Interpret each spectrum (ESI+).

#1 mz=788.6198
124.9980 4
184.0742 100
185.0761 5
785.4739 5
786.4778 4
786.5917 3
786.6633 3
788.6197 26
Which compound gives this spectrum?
Fragments are those of a phosphatidylcholine. Mass fits PC 36:1, C44H86NO8P, as [M+H]+. Eluted at 11.2 min.
Peak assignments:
  788.6197 C44H87NO8P+ (precursor)
  184.0742 C5H15NO4P+

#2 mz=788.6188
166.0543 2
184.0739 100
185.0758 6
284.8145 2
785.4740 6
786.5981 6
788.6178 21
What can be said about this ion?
Level 3: PC 36:1 | C44H86NO8P | [M+H]+. Sum composition; the individual chains are not resolved. Eluted at 12.9 min.
Peak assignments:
  788.6178 C44H87NO8P+ (precursor)
  184.0739 C5H15NO4P+

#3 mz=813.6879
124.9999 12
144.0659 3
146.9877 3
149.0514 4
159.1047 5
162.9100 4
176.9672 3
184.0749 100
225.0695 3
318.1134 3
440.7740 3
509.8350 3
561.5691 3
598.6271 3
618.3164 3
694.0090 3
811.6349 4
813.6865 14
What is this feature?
Level 3: SM 42:2;O2 | C47H93N2O6P | [M+H]+. Eluted at 10.2 min.
Peak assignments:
  813.6865 C47H94N2O6P+ (precursor)
  184.0749 C12H10NO+
  124.9999 C2H6O4P+

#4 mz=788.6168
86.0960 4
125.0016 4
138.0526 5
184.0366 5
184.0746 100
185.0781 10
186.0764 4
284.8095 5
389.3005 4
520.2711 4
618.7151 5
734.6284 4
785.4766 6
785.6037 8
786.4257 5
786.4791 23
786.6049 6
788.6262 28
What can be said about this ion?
phosphatidylcholine; PC 36:1; C44H86NO8P; [M+H]+. Only the total of carbons and double bonds is known. Eluted at 10.2 min.
Peak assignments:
  184.0746 C12H10NO+
  184.0366 C4H11NO5P+
  86.0960 C5H12N+

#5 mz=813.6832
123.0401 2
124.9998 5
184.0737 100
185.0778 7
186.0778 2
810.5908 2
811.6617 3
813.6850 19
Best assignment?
Fragments are those of a sphingomyelin. Mass fits SM 42:2;O2, C47H93N2O6P, as [M+H]+. Eluted at 11.7 min.
Peak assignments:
  813.6850 C47H94N2O6P+ (precursor)
  184.0737 C5H15NO4P+
  124.9998 C2H6O4P+

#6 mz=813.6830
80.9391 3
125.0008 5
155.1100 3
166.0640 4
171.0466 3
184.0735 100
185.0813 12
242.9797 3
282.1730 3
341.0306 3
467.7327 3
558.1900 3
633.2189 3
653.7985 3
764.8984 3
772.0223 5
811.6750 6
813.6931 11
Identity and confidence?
sphingomyelin; SM 42:2;O2; C47H93N2O6P; [M+H]+. Sum composition; the individual chains are not resolved. Eluted at 10.2 min.
Peak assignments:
  813.6931 C47H94N2O6P+ (precursor)
  184.0735 C5H15NO4P+
  125.0008 C2H6O4P+

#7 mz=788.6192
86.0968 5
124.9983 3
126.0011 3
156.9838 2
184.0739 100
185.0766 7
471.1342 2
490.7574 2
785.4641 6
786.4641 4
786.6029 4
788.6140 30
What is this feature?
Fragments are those of a phosphatidylcholine. Mass fits PC 36:1, C44H86NO8P, as [M+H]+. Sum composition; the individual chains are not resolved. Eluted at 10.7 min.
Peak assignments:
  788.6140 C44H87NO8P+ (precursor)
  184.0739 C5H15NO4P+
  86.0968 C5H12N+

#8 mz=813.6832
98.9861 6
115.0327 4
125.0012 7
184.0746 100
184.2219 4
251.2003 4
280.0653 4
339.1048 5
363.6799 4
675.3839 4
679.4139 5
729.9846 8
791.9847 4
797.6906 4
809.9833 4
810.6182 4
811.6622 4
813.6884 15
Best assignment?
SM 42:2;O2, C47H93N2O6P, [M+H]+; sphingomyelin by its class-specific fragments. Eluted at 10.3 min.

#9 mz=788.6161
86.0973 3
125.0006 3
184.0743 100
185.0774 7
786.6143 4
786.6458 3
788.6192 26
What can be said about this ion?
Level 3: PC 36:1 | C44H86NO8P | [M+H]+. Eluted at 11.8 min.
Peak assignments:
  788.6192 C44H87NO8P+ (precursor)
  184.0743 C5H15NO4P+

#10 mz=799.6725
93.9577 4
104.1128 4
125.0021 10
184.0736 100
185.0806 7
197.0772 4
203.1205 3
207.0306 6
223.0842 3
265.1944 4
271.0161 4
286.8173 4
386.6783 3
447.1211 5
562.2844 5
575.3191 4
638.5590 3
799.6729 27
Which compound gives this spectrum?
Level 3: SM 41:2;O2 | C46H91N2O6P | [M+H]+. Sum composition; the individual chains are not resolved. Eluted at 11.8 min.
Peak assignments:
  799.6729 C46H92N2O6P+ (precursor)
  184.0736 C5H15NO4P+

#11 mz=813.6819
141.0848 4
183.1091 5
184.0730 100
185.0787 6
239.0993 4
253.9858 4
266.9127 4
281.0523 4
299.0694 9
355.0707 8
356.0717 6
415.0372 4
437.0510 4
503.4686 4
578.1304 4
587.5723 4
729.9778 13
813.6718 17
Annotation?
SM 42:2;O2, C47H93N2O6P, [M+H]+; sphingomyelin by its class-specific fragments. Only the total of carbons and double bonds is known. Eluted at 13.3 min.
Peak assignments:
  184.0730 C5H15NO4P+

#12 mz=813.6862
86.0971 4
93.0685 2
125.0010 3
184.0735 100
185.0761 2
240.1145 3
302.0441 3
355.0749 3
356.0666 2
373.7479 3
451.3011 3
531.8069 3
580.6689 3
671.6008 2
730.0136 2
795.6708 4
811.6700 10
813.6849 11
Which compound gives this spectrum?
Level 3: SM 42:2;O2 | C47H93N2O6P | [M+H]+. Sum composition; the individual chains are not resolved. Eluted at 10.4 min.
Peak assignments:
  813.6849 C47H94N2O6P+ (precursor)
  184.0735 C5H15NO4P+

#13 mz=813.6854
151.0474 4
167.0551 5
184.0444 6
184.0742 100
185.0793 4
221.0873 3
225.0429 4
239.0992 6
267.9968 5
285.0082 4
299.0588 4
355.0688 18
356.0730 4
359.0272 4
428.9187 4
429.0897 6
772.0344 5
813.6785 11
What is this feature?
SM 42:2;O2, C47H93N2O6P, [M+H]+; sphingomyelin by its class-specific fragments. Eluted at 13.4 min.
Peak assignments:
  813.6785 C47H94N2O6P+ (precursor)
  225.0429 C9H10N2O3P+
  184.0742 C5H15NO4P+

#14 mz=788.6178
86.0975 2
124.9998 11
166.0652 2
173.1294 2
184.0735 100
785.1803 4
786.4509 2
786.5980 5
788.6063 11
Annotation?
Level 3: PC 36:1 | C44H86NO8P | [M+H]+. Only the total of carbons and double bonds is known. Eluted at 12.9 min.
Peak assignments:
  184.0735 C5H15NO4P+
  124.9998 C2H6O4P+

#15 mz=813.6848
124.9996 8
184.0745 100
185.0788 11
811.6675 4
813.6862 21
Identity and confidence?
SM 42:2;O2, C47H93N2O6P, [M+H]+; sphingomyelin by its class-specific fragments. Sum composition; the individual chains are not resolved. Eluted at 11.7 min.
Peak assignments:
  813.6862 C47H94N2O6P+ (precursor)
  124.9996 C2H6O4P+

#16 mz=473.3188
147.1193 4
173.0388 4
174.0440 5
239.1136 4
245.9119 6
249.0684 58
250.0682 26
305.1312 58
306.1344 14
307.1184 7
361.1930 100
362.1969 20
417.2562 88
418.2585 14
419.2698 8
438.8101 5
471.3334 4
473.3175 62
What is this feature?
Ion C29H46O3P+, likely [M+H]+ of C29H45O3P; structure open. Likely class: Benzene and substituted derivatives. Eluted at 11.9 min.
Structure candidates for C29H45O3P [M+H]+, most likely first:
  0.25 CC(C)(C)c1ccc(OP(C)(=O)Oc2ccc(C(C)(C)C)cc2C(C)(C)C)c(C(C)(C)C)c1
  0.14 bis(2,4-ditert-butylphenyl) methyl phosphite, COP(Oc1ccc(C(C)(C)C)cc1C(C)(C)C)Oc1ccc(C(C)(C)C)cc1C(C)(C)C
  0.11 Cc1cc(C(C)(C)C)c(OP(O)Oc2ccc(C(C)(C)C)cc2C(C)(C)C)c(C(C)(C)C)c1
  0.50 none of these
Peak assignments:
  473.3175 C29H46O3P+ (precursor)
  419.2698 C25H40O3P+
  417.2562 C25H38O3P+
  361.1930 C21H30O3P+
  305.1312 C17H22O3P+
  249.0684 C13H14O3P+

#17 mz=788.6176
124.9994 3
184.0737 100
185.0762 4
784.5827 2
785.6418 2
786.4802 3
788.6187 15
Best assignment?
Level 3: PC 36:1 | C44H86NO8P | [M+H]+. Eluted at 10.7 min.
Peak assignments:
  788.6187 C44H87NO8P+ (precursor)
  184.0737 C5H15NO4P+

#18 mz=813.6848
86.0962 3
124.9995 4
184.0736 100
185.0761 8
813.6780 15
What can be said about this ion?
Fragments are those of a sphingomyelin. Mass fits SM 42:2;O2, C47H93N2O6P, as [M+H]+. Eluted at 12.2 min.
Peak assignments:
  813.6780 C47H94N2O6P+ (precursor)
  184.0736 C5H15NO4P+

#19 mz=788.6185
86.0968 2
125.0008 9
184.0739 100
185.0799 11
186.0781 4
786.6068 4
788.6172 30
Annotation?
[M+H]+ of PC 36:1, C44H86NO8P (rule-based lipid annotation). Eluted at 11.8 min.
Peak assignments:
  788.6172 C44H87NO8P+ (precursor)
  184.0739 C5H15NO4P+

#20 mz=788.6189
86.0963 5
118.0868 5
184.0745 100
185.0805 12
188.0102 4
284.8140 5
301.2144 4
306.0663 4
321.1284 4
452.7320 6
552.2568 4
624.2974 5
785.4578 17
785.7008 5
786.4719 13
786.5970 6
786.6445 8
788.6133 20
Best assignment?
PC 36:1, C44H86NO8P, [M+H]+; phosphatidylcholine by its class-specific fragments. Only the total of carbons and double bonds is known. Eluted at 13.4 min.
Peak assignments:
  788.6133 C44H87NO8P+ (precursor)
  301.2144 C20H29O2+
  188.0102 C6H7NO4P+
  118.0868 C5H12NO2+
  86.0963 C5H12N+

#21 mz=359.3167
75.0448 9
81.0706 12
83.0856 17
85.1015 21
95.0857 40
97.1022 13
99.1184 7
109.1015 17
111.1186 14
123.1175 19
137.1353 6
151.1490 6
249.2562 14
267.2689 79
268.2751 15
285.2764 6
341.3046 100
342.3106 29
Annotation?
[M+H]+ of C21H42O4. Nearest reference: MG 18:0; the fit is partial. Class: monoacylglycerol. Eluted at 10.8 min.
Peak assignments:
  341.3046 C21H41O3+
  267.2689 C18H35O+
  151.1490 C11H19+
  123.1175 C9H15+
  109.1015 C8H13+
  95.0857 C7H11+
  85.1015 C6H13+
  83.0856 C6H11+
  81.0706 C6H9+
  75.0448 C3H7O2+

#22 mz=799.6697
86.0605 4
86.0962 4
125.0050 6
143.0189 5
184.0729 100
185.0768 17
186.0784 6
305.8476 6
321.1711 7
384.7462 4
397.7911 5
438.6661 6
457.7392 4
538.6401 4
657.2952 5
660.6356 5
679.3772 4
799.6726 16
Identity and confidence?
Level 3: SM 41:2;O2 | C46H91N2O6P | [M+H]+. Eluted at 11.8 min.
Peak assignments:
  799.6726 C46H92N2O6P+ (precursor)
  184.0729 C5H15NO4P+
  86.0962 C5H12N+
  86.0605 C4H8NO+

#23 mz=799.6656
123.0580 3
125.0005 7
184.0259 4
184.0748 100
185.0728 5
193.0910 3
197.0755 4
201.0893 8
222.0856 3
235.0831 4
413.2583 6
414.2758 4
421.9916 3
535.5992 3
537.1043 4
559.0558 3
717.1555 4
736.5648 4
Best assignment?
sphingomyelin; SM 41:2;O2; C46H91N2O6P; [M+H]+. Only the total of carbons and double bonds is known. Eluted at 11.8 min.
Peak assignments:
  414.2758 C22H41NO4P+
  235.0831 C8H16N2O4P+
  201.0893 C6H18O5P+
  184.0748 C12H10NO+
  125.0005 C2H6O4P+

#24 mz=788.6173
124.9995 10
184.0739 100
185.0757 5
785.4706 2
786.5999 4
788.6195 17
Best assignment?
Lipid: PC 36:1 (C44H86NO8P, [M+H]+). Eluted at 12.4 min.
Peak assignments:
  788.6195 C44H87NO8P+ (precursor)
  184.0739 C5H15NO4P+
  124.9995 C2H6O4P+

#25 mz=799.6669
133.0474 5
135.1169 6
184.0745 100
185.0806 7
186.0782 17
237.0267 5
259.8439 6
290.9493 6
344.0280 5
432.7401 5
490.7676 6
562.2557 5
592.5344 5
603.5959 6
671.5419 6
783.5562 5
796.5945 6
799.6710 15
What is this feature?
SM 41:2;O2, C46H91N2O6P, [M+H]+; sphingomyelin by its class-specific fragments. Eluted at 11.0 min.
Peak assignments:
  799.6710 C46H92N2O6P+ (precursor)
  237.0267 C6H10N2O6P+
  135.1169 C10H15+

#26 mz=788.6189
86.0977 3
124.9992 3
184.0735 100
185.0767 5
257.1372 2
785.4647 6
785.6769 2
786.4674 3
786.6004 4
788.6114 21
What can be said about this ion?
PC 36:1, C44H86NO8P, [M+H]+; phosphatidylcholine by its class-specific fragments. Only the total of carbons and double bonds is known. Eluted at 11.3 min.
Peak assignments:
  788.6114 C44H87NO8P+ (precursor)
  184.0735 C5H15NO4P+

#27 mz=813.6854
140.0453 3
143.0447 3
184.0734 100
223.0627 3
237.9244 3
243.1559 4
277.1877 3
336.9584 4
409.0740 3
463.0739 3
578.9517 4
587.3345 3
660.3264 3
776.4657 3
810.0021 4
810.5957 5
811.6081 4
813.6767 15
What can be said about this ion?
Fragments are those of a sphingomyelin. Mass fits SM 42:2;O2, C47H93N2O6P, as [M+H]+. Sum composition; the individual chains are not resolved. Eluted at 10.2 min.
Peak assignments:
  813.6767 C47H94N2O6P+ (precursor)
  184.0734 C5H15NO4P+

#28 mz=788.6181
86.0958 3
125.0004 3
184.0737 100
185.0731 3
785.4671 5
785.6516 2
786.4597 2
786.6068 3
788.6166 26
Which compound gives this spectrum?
PC 36:1, C44H86NO8P, [M+H]+; phosphatidylcholine by its class-specific fragments. Eluted at 11.3 min.
Peak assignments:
  788.6166 C44H87NO8P+ (precursor)
  184.0737 C5H15NO4P+

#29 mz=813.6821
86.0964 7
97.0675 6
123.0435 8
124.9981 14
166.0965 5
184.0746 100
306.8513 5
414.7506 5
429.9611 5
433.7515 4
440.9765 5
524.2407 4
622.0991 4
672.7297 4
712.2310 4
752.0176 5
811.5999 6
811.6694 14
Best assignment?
Lipid: SM 42:2;O2 (C47H93N2O6P, [M+H]+). Sum composition; the individual chains are not resolved. Eluted at 10.2 min.
Peak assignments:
  184.0746 C12H10NO+
  124.9981 C4HN2O3+
  123.0435 C7H7O2+
  86.0964 C5H12N+

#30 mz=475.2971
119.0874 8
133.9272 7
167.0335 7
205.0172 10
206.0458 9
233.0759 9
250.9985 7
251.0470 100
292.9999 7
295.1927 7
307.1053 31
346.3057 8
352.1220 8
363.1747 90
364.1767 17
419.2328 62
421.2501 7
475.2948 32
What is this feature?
The ion is C28H44O4P+. Likely class: Organic phosphoric acids and derivatives. Eluted at 10.2 min.
Structure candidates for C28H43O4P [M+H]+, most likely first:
  0.19 bis(4-tert-butylphenyl) 2-ethylhexyl phosphate, CCCCC(CC)COP(=O)(Oc1ccc(C(C)(C)C)cc1)Oc1ccc(C(C)(C)C)cc1
  0.14 CC(C)(C)CC(C)(C)c1ccc(OP(=O)(O)Oc2ccc(C(C)(C)CC(C)(C)C)cc2)cc1
  0.09 bis(4-octylphenyl) hydrogen phosphate, CCCCCCCCc1ccc(OP(=O)(O)Oc2ccc(CCCCCCCC)cc2)cc1
  0.04 bis(2,4-ditert-butylphenyl) hydrogen phosphate, CC(C)(C)c1ccc(OP(=O)(O)Oc2ccc(C(C)(C)C)cc2C(C)(C)C)c(C(C)(C)C)c1
  0.54 none of these
Peak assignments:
  475.2948 C28H44O4P+ (precursor)
  421.2501 C24H38O4P+
  419.2328 C24H36O4P+
  251.0470 C12H12O4P+

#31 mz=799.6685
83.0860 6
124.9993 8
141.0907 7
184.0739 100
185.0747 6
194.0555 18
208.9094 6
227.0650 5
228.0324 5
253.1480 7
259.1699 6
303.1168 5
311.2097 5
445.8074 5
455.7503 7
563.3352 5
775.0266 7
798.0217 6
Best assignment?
sphingomyelin; SM 41:2;O2; C46H91N2O6P; [M+H]+. Eluted at 11.1 min.
Peak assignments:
  311.2097 C13H32N2O4P+
  259.1699 C17H23O2+
  184.0739 C5H15NO4P+
  141.0907 C8H13O2+
  124.9993 C2H6O4P+
  83.0860 C6H11+

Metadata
Acquired on: maXis 4G
Run type: blank
Project: Nobel twin study blood plasma
Repository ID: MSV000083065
